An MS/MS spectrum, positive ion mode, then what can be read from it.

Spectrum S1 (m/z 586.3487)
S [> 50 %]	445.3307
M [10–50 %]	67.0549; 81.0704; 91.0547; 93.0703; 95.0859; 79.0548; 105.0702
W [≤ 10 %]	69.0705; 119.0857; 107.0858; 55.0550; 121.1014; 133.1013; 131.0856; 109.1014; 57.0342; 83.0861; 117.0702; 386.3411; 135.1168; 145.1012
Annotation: [M+H]+ of PE 25:4, C30H52NO8P (rule-based lipid annotation). Eluted at 186 s.
Annotated peaks: 445.3307 C28H45O4+ | 133.1013 C10H13+ | 131.0856 C10H11+ | 121.1014 C9H13+ | 119.0857 C9H11+ | 107.0858 C8H11+ | 105.0702 C8H9+ | 95.0859 C7H11+ | 93.0703 C7H9+ | 91.0547 C7H7+ | 81.0704 C6H9+ | 79.0548 C6H7+ | 69.0705 C5H9+ | 67.0549 C5H7+ | 55.0550 C4H7+

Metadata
Source: Golden Syrian hamster
Mass spectrometer: Q Exactive Plus
Study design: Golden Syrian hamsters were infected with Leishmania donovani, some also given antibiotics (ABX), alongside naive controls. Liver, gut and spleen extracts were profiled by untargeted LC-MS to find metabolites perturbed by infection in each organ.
This injection: treatment: antibiotics; health: infected with Leishmania donovani; material: gut; method: C8 column, positive mode, Q Exactive Plus
Study: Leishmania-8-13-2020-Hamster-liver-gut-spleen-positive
